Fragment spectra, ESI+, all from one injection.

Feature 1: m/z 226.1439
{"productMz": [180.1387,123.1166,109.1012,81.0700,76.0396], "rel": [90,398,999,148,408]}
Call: Ion formula C12H20NO3+; adduct and structure open. Likely class: Carboxylic acids and derivatives. Estimated probability 1.00. Observed at 159 s.
Annotated peaks: 76.0396 C2H6NO2+ (C10H14O lost); 81.0700 C6H9+ (C6H11NO3 lost); 109.1012 C8H13+ (C4H7NO3 lost); 123.1166 C9H15+ (C3H5NO3 lost); 180.1387 C11H18NO+ (CH2O2 lost)

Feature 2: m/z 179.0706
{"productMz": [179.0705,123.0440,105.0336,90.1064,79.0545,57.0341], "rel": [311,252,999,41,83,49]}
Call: Ion formula C10H11O3+; adduct and structure open. Likely class: Benzene and substituted derivatives. Estimated probability 1.00. Observed at 166 s.
Chance of each structure: oxiran-2-ylmethyl benzoate, O=C(OCC1CO1)c1ccccc1 as [M+H]+ 8%; 2,3-dihydroxypropyl benzoate, O=C(OCC(O)CO)c1ccccc1 as [M+H-H2O]+ 5%; O=C(OCC=CO)c1ccccc1 as [M+H]+ (in silico) 3%; none of these 84%
Annotated peaks: 57.0341 C3H5O+ (C7H6O2 lost); 79.0545 C6H7+ (C4H4O3 lost); 105.0336 C7H5O+ (C3H6O2 lost); 123.0440 C7H7O2+ (C3H4O lost); 179.0705 C10H11O3+ (precursor)

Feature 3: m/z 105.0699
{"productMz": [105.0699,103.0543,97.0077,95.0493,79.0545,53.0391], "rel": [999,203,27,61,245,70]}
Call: Ion formula C8H9+; adduct and structure open. Estimated probability 1.00. Observed at 171 s.
Annotated peaks: 53.0391 C4H5+ (C4H4 lost); 79.0545 C6H7+ (C2H2 lost); 105.0699 C8H9+ (precursor)

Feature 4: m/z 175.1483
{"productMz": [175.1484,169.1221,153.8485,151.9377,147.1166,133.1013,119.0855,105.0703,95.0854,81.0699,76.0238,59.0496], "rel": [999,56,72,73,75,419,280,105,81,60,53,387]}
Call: Ion formula C13H19+; adduct and structure open. Estimated probability 1.00. Observed at 176 s.
Annotated peaks: 81.0699 C6H9+ (C7H10 lost); 95.0854 C7H11+ (C6H8 lost); 105.0703 C8H9+ (C5H10 lost); 119.0855 C9H11+ (C4H8 lost); 133.1013 C10H13+ (C3H6 lost); 147.1166 C11H15+ (C2H4 lost); 175.1484 C13H19+ (precursor)

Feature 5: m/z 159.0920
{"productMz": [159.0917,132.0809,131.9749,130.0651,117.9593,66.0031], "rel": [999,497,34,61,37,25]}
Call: C10H11N2+; most likely C10H10N2 as [M+H]+. No structure assigned. Estimated probability 0.91. Observed at 178 s.
Chance of each structure for C10H10N2 [M+H]+: 6-methyl-5,7-dihydrocyclopenta[b]pyridine-6-carbonitrile, CC1(C#N)Cc2cccnc2C1 16%; 5,6,7,8-tetrahydroisoquinoline-5-carbonitrile, N#CC1CCCc2cnccc21 8%; 7-isocyano-5-methyl-6,7-dihydro-5H-cyclopenta[b]pyridine, [C-]#[N+]C1CC(C)c2cccnc21 8%; 5,6,7,8-tetrahydroquinoline-6-carbonitrile, N#CC1CCc2ncccc2C1 7%; none of these 61%
Annotated peaks: 130.0651 C9H8N+ (CH3N lost); 132.0809 C9H10N+ (HCN lost); 159.0917 C10H11N2+ (precursor)

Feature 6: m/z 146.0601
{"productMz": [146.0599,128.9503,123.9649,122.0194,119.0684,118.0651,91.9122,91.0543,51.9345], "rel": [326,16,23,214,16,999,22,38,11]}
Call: Ion formula C9H8NO+; adduct and structure open. Likely class: Indoles and derivatives. Estimated probability 1.00. Observed at 180 s.
Annotated peaks: 118.0651 C8H8N+ (CO lost); 146.0599 C9H8NO+ (precursor)

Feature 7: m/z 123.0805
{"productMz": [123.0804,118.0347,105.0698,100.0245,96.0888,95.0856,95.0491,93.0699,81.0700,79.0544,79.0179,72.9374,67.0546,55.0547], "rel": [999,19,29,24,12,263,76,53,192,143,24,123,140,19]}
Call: Ion formula C8H11O+; adduct and structure open. Estimated probability 1.00. Observed at 180 s.
Annotated peaks: 55.0547 C4H7+ (C4H4O lost); 67.0546 C5H7+ (C3H4O lost); 79.0179 C5H3O+ (C3H8 lost); 79.0544 C6H7+ (C2H4O lost); 81.0700 C6H9+ (C2H2O lost); 93.0699 C7H9+ (CH2O lost); 95.0491 C6H7O+ (C2H4 lost); 95.0856 C7H11+ (CO lost); 105.0698 C8H9+ (H2O lost); 123.0804 C8H11O+ (precursor)

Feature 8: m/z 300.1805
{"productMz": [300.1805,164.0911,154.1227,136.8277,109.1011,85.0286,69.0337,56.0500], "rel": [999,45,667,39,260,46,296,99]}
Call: Ion formula C15H26NO5+; adduct and structure open. Estimated probability 1.00. Observed at 181 s.
Annotated peaks: 56.0500 C3H6N+; 69.0337 C4H5O+; 85.0286 C4H5O2+; 109.1011 C8H13+ (C7H13NO5 lost); 154.1227 C9H16NO+ (C6H10O4 lost); 164.0911 C6H14NO4+ (C9H12O lost); 300.1805 C15H26NO5+ (precursor)

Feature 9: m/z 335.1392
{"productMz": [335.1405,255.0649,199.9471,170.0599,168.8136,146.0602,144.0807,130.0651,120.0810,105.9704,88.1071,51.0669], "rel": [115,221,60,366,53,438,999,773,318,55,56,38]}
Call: Ion formula C20H19N2O3+; adduct and structure open. Estimated probability 0.99. Observed at 190 s.
Annotated peaks: 120.0810 C8H10N+; 130.0651 C9H8N+; 144.0807 C10H10N+ (C10H9NO3 lost); 146.0602 C9H8NO+ (C11H11NO2 lost); 170.0599 C11H8NO+ (C9H11NO2 lost); 335.1405 C20H19N2O3+ (precursor)

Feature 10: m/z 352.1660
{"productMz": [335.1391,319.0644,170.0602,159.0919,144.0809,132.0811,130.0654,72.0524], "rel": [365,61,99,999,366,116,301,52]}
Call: C20H21N3O3, seen as [M+H]+. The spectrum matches Trp-Phe, NC(Cc1c[nH]c2ccccc12)C(=O)NC(Cc1ccccc1)C(=O)O (MSI level 2). Compound class: Organic acids and derivatives / Carboxylic acids and derivatives. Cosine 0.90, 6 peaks. Observed at 191 s.
Annotated peaks: 130.0654 C9H8N+ indolylmethyl (quinolinium); 132.0811 C9H10N+ (piece *Cc1c[nH]c2ccccc12); 144.0809 C10H10N+; 159.0919 C10H11N2+ tryptophan immonium; 170.0602 C11H8NO+ (C9H14N2O2 lost); 335.1391 C20H19N2O3+ (NH3 lost)

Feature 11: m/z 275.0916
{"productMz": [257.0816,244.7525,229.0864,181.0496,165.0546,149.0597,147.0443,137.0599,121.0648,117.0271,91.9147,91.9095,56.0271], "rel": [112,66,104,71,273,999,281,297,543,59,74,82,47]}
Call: C15H15O5+; most likely C15H14O5 as [M+H]+. No structure assigned. Likely class: Stilbenes. Estimated probability 0.91. Observed at 197 s.
Chance of each structure for C15H14O5 [M+H]+: 6'-Hydroxy-O-desmethylangolensin, CC(C(=O)c1c(O)cc(O)cc1O)c1ccc(O)cc1 27%; 3'-Hydroxy-O-desmethylangolensin, CC(C(=O)c1ccc(O)c(O)c1O)c1ccc(O)cc1 17%; 5'-Hydroxy-O-desmethylangolensin, CC(C(=O)c1cc(O)c(O)cc1O)c1ccc(O)cc1 14%; 2,5-dihydroxy-4-[1-(4-hydroxyphenyl)ethyl]benzoic acid, CC(c1ccc(O)cc1)c1cc(O)c(C(=O)O)cc1O 4%; none of these 38%
Annotated peaks: 121.0648 C8H9O+ (C7H6O4 lost); 137.0599 C8H9O2+ (C7H6O3 lost); 147.0443 C9H7O2+ (C6H8O3 lost); 149.0597 C9H9O2+ (C6H6O3 lost); 165.0546 C9H9O3+ (C6H6O2 lost); 181.0496 C9H9O4+ (C6H6O lost); 229.0864 C14H13O3+ (CH2O2 lost); 257.0816 C15H13O4+ (H2O lost)

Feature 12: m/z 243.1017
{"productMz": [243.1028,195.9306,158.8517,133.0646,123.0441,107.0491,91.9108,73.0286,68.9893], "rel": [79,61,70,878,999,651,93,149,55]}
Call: Ion formula C15H15O3+; adduct and structure open. Likely class: Isoflavonoids. Estimated probability 1.00. Observed at 197 s.
Annotated peaks: 73.0286 C3H5O2+ (C12H10O lost); 107.0491 C7H7O+ (C8H8O2 lost); 123.0441 C7H7O2+ (C8H8O lost); 133.0646 C9H9O+ (C6H6O2 lost); 243.1028 C15H15O3+ (precursor)

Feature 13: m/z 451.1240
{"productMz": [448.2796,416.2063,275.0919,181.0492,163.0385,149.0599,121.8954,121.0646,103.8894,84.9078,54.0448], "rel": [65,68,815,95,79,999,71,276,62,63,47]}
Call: C21H23O11+; most likely C21H22O11 as [M+H]+. No structure assigned. Estimated probability 0.97. Observed at 208 s.
Annotated peaks: 121.0646 C8H9O+; 149.0599 C9H9O2+; 163.0385 C9H7O3+; 181.0492 C9H9O4+; 275.0919 C15H15O5+ (C6H8O6 lost)

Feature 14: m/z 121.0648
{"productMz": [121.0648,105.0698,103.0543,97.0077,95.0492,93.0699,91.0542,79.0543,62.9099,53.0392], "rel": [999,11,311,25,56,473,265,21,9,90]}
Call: Ion formula C8H9O+; adduct and structure open. Likely class: Benzene and substituted derivatives. Estimated probability 1.00. Observed at 218 s.
Annotated peaks: 53.0392 C4H5+ (C4H4O lost); 79.0543 C6H7+ (C2H2O lost); 91.0542 C7H7+ (CH2O lost); 93.0699 C7H9+ (CO lost); 95.0492 C6H7O+ (C2H2 lost); 103.0543 C8H7+ (H2O lost); 121.0648 C8H9O+ (precursor)

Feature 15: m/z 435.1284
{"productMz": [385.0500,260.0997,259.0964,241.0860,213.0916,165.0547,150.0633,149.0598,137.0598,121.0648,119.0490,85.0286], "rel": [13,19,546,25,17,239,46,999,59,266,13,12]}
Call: Ion formula C21H23O10+; adduct and structure open. Estimated probability 1.00. Observed at 219 s.
Annotated peaks: 121.0648 C8H9O+; 137.0598 C8H9O2+; 149.0598 C9H9O2+; 165.0547 C9H9O3+; 259.0964 C15H15O4+ (C6H8O6 lost)

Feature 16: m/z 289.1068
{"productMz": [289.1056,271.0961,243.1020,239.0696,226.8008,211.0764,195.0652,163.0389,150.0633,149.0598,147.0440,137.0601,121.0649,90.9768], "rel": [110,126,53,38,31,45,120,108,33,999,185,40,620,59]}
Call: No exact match. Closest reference: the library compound, COc1ccc(CC(=O)c2c(O)cc(OC)cc2OC)cc1 ([M+H]+ 303.1227), shifted by -14.0157 (-CH2). So [M+H]+ of C16H16O5. The formula is firmer than the structure. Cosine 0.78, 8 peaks. Observed at 220 s.
Annotated peaks: 121.0649 C8H9O+ (C8H8O4 lost); 137.0601 C8H9O2+ (C8H8O3 lost); 149.0598 C9H9O2+ (C7H8O3 lost); 195.0652 C10H11O4+ (C6H6O lost); 239.0696 C15H11O3+ (CH6O2 lost); 243.1020 C15H15O3+ (CH2O2 lost); 271.0961 C16H15O4+ (H2O lost); 289.1056 C16H17O5+ (precursor)

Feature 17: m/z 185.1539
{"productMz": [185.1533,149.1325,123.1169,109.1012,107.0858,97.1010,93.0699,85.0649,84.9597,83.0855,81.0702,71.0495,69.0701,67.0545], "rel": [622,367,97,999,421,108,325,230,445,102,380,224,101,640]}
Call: Ion formula C11H21O2+; adduct and structure open. Estimated probability 1.00. Observed at 260 s.
Chance of each structure: undecane-2,10-dione, CC(=O)CCCCCCCC(C)=O as [M+H]+ 11%; 4,6-dihydroxy-9-methyldecan-2-one, CC(=O)CC(O)CC(O)CCC(C)C as [M+H-H2O]+ 4%; none of these 85%
Annotated peaks: 67.0545 C5H7+ (C6H14O2 lost); 69.0701 C5H9+ (C6H12O2 lost); 71.0495 C4H7O+ (C7H14O lost); 81.0702 C6H9+ (C5H12O2 lost); 83.0855 C6H11+ (C5H10O2 lost); 85.0649 C5H9O+ (C6H12O lost); 93.0699 C7H9+ (C4H12O2 lost); 97.1010 C7H13+ (C4H8O2 lost); 107.0858 C8H11+ (C3H10O2 lost); 109.1012 C8H13+ (C3H8O2 lost); 123.1169 C9H15+ (C2H6O2 lost); 149.1325 C11H17+ (2 H2O lost); 185.1533 C11H21O2+ (precursor)

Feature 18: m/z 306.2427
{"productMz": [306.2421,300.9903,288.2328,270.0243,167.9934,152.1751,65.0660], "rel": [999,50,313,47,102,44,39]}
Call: Ion formula C19H32NO2+; adduct and structure open. Estimated probability 0.97. Observed at 269 s.
Annotated peaks: 288.2328 C19H30NO+ (H2O lost); 306.2421 C19H32NO2+ (precursor)

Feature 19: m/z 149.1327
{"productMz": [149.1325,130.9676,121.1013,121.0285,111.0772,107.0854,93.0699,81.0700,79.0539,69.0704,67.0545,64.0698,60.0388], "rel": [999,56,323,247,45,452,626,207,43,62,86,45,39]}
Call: Ion formula C11H17+; adduct and structure open. Estimated probability 1.00. Observed at 272 s.
Annotated peaks: 67.0545 C5H7+ (C6H10 lost); 69.0704 C5H9+ (C6H8 lost); 79.0539 C6H7+ (C5H10 lost); 81.0700 C6H9+ (C5H8 lost); 93.0699 C7H9+ (C4H8 lost); 107.0854 C8H11+ (C3H6 lost); 121.1013 C9H13+ (C2H4 lost); 149.1325 C11H17+ (precursor)

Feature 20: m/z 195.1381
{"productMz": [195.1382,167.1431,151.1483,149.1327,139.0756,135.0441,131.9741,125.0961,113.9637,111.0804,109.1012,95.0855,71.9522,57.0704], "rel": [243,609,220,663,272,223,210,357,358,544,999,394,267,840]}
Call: Ion formula C12H19O2+; adduct and structure open. Estimated probability 1.00. Observed at 287 s.
Annotated peaks: 57.0704 C4H9+ (C8H10O2 lost); 95.0855 C7H11+ (C5H8O2 lost); 109.1012 C8H13+ (C4H6O2 lost); 111.0804 C7H11O+ (C5H8O lost); 125.0961 C8H13O+ (C4H6O lost); 139.0756 C8H11O2+ (C4H8 lost); 149.1327 C11H17+ (CH2O2 lost); 151.1483 C11H19+ (CO2 lost); 167.1431 C11H19O+ (CO lost); 195.1382 C12H19O2+ (precursor)

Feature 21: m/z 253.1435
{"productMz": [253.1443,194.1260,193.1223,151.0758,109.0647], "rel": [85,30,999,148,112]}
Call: C14H21O4+; most likely C14H20O4 as [M+H]+. No structure assigned. Estimated probability 0.97. Observed at 300 s.
Annotated peaks: 109.0647 C7H9O+ (C7H12O3 lost); 151.0758 C9H11O2+ (C5H10O2 lost); 193.1223 C12H17O2+ (C2H4O2 lost); 253.1443 C14H21O4+ (precursor)

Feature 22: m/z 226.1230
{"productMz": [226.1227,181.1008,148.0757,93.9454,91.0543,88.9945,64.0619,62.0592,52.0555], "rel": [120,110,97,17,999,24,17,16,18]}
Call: Ion formula C15H16NO+; adduct and structure open. Estimated probability 1.00. Observed at 303 s.
Annotated peaks: 91.0543 C7H7+ (C8H9NO lost); 148.0757 C9H10NO+ (C6H6 lost); 181.1008 C14H13+ (CH3NO lost); 226.1227 C15H16NO+ (precursor)

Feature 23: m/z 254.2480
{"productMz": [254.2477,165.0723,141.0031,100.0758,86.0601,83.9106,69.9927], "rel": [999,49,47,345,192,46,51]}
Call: Ion formula C16H32NO+; adduct and structure open. Estimated probability 0.97. Observed at 307 s.
Annotated peaks: 86.0601 C4H8NO+ (C12H24 lost); 100.0758 C5H10NO+ (C11H22 lost); 254.2477 C16H32NO+ (precursor)

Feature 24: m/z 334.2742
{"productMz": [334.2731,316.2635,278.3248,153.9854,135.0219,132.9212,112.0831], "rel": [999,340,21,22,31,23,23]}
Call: Ion formula C21H36NO2+; adduct and structure open. Estimated probability 0.97. Observed at 309 s.
Annotated peaks: 316.2635 C21H34NO+ (H2O lost); 334.2731 C21H36NO2+ (precursor)

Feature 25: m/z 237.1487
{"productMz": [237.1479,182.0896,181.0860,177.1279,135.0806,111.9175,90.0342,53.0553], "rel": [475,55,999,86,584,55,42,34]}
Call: Ion formula C14H21O3+; adduct and structure open. Estimated probability 1.00. Observed at 335 s.
Annotated peaks: 135.0806 C9H11O+ (C5H10O2 lost); 177.1279 C12H17O+ (C2H4O2 lost); 181.0860 C10H13O3+ (C4H8 lost); 237.1479 C14H21O3+ (precursor)

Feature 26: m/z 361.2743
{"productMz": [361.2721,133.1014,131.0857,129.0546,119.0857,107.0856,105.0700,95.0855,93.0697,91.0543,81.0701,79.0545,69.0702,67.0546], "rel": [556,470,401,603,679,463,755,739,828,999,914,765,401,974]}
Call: Ion formula C23H37O3+; adduct and structure open. Estimated probability 1.00. Observed at 346 s.
Annotated peaks: 67.0546 C5H7+; 69.0702 C5H9+; 79.0545 C6H7+; 81.0701 C6H9+; 91.0543 C7H7+; 93.0697 C7H9+; 95.0855 C7H11+; 105.0700 C8H9+; 107.0856 C8H11+; 119.0857 C9H11+; 129.0546 C6H9O3+; 131.0857 C10H11+; 133.1014 C10H13+; 361.2721 C23H37O3+ (precursor)

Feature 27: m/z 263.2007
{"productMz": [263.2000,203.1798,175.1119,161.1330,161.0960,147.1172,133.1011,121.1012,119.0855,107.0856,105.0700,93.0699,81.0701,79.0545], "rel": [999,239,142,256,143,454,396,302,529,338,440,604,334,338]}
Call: Ion formula C17H27O2+; adduct and structure open. Estimated probability 1.00. Observed at 347 s.
Annotated peaks: 79.0545 C6H7+ (C11H20O2 lost); 81.0701 C6H9+ (C11H18O2 lost); 93.0699 C7H9+ (C10H18O2 lost); 105.0700 C8H9+ (C9H18O2 lost); 107.0856 C8H11+ (C9H16O2 lost); 119.0855 C9H11+ (C8H16O2 lost); 121.1012 C9H13+ (C8H14O2 lost); 133.1011 C10H13+ (C7H14O2 lost); 147.1172 C11H15+ (C6H12O2 lost); 161.0960 C11H13O+ (C6H14O lost); 161.1330 C12H17+ (C5H10O2 lost); 175.1119 C12H15O+ (C5H12O lost); 203.1798 C15H23+ (C2H4O2 lost); 263.2000 C17H27O2+ (precursor)

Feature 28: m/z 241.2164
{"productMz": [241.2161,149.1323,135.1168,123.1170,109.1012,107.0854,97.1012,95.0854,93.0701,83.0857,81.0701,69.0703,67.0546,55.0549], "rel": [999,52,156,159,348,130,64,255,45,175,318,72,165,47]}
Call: Ion formula C15H29O2+; adduct and structure open. Estimated probability 1.00. Observed at 375 s.
Annotated peaks: 55.0549 C4H7+ (C11H22O2 lost); 67.0546 C5H7+ (C10H22O2 lost); 69.0703 C5H9+ (C10H20O2 lost); 81.0701 C6H9+ (C9H20O2 lost); 83.0857 C6H11+ (C9H18O2 lost); 93.0701 C7H9+ (C8H20O2 lost); 95.0854 C7H11+ (C8H18O2 lost); 97.1012 C7H13+ (C8H16O2 lost); 107.0854 C8H11+ (C7H18O2 lost); 109.1012 C8H13+ (C7H16O2 lost); 123.1170 C9H15+ (C6H14O2 lost); 241.2161 C15H29O2+ (precursor)

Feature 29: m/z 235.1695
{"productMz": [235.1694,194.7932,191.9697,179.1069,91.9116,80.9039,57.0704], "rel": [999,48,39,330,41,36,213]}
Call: C15H23O2+; most likely C15H22O2 as [M+H]+. No structure assigned. Estimated probability 0.96. Observed at 379 s.
Chance of each structure for C15H22O2 [M+H]+: 3,5-Ditert-butyl-4-hydroxybenzaldehyde, CC(C)(C)c1cc(C=O)cc(C(C)(C)C)c1O 46%; 3,5-Di-tert-butylsalicylaldehyde, CC(C)(C)c1cc(C=O)c(O)c(C(C)(C)C)c1 7%; none of these 47%
Annotated peaks: 57.0704 C4H9+ (C11H14O2 lost); 179.1069 C11H15O2+ (C4H8 lost); 235.1694 C15H23O2+ (precursor)

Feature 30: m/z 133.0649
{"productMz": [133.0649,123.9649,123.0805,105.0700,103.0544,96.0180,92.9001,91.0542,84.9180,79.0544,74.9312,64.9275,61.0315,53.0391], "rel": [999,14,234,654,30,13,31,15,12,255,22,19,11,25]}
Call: Ion formula C9H9O+; adduct and structure open. Likely class: Benzene and substituted derivatives. Estimated probability 1.00. Observed at 380 s.
Annotated peaks: 79.0544 C6H7+ (C3H2O lost); 103.0544 C8H7+ (CH2O lost); 105.0700 C8H9+ (CO lost); 133.0649 C9H9O+ (precursor)

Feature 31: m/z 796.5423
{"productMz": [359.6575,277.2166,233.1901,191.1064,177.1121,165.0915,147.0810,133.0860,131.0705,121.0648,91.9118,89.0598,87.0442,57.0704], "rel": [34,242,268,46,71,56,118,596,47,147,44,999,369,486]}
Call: C40H78NO14+; most likely C40H74O14 as [M+NH4]+. No structure assigned. Likely class: Benzene and substituted derivatives. Estimated probability 0.96. Observed at 383 s.
Chance of each structure for C40H74O14 [M+NH4]+: Triton X-100.13, CC(C)(C)CC(C)(C)c1ccc(OCCOCCOCCOCCOCCOCCOCCOCCOCCOCCOCCOCCOCCO)cc1 48%; CCCCCCCCc1ccc(OCCOCCOCCOCCOCCOCCOCCOCCOCCOCCOCCOCCOCCO)cc1 15%; none of these 37%
Annotated peaks: 57.0704 C4H9+; 87.0442 C4H7O2+; 89.0598 C4H9O2+; 121.0648 C8H9O+; 131.0705 C6H11O3+; 133.0860 C6H13O3+; 147.0810 C10H11O+; 165.0915 C10H13O2+; 177.1121 C8H17O4+; 191.1064 C12H15O2+; 233.1901 C16H25O+; 277.2166 C18H29O2+

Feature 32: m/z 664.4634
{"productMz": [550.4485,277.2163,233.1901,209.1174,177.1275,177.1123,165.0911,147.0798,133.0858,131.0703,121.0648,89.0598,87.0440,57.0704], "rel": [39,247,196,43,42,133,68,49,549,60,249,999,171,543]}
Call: C34H66NO11+; most likely C34H62O11 as [M+NH4]+. No structure assigned. Estimated probability 0.97. Observed at 384 s.
Chance of each structure for C34H62O11 [M+NH4]+: Oxtoxynol-10, CC(C)(C)CC(C)(C)c1ccc(OCCOCCOCCOCCOCCOCCOCCOCCOCCOCCO)cc1 48%; CCCCCCCCc1ccc(OCCOCCOCCOCCOCCOCCOCCOCCOCCOCCO)cc1 10%; none of these 42%
Annotated peaks: 57.0704 C4H9+; 87.0440 C4H7O2+; 89.0598 C4H9O2+; 121.0648 C8H9O+; 131.0703 C6H11O3+; 133.0858 C6H13O3+; 147.0798 C10H11O+; 165.0911 C10H13O2+; 177.1123 C8H17O4+; 177.1275 C12H17O+; 209.1174 C12H17O3+; 233.1901 C16H25O+; 277.2163 C18H29O2+

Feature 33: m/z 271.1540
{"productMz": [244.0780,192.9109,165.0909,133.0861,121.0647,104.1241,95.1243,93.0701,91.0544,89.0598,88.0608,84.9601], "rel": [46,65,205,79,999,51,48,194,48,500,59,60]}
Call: Ion formula C14H23O5+; adduct and structure open. Likely class: Phenol ethers. May be an in-source fragment. Estimated probability 1.00. Observed at 390 s.
Annotated peaks: 89.0598 C4H9O2+ (C10H14O3 lost); 91.0544 C7H7+ (C7H16O5 lost); 93.0701 C7H9+ (C7H14O5 lost); 121.0647 C8H9O+ (C6H14O4 lost); 133.0861 C6H13O3+ (C8H10O2 lost); 165.0909 C10H13O2+ (C4H10O3 lost)

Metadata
Source: Mus musculus
Acquired on: Q Exactive
Study design: Male C57BL/6N mice were immunized with heat-killed Mycobacterium vaccae or vehicle, then exposed to normal light:dark cycles or chronic disruption of rhythms, followed by acute social defeat or home cage control. Plasma metabolome was profiled by LC-MS/MS on day 64.
Latitude and longitude as deposited: 40.10 N, 107.25 W
Method: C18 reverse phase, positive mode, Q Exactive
Strain: C57BL/6N
Setting: normal light:dark cycle
Time: day 64
Treatment: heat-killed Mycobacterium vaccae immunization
Material: blood plasma
Social defeat: no (home cage control)
Project: ONR Primary - plasma
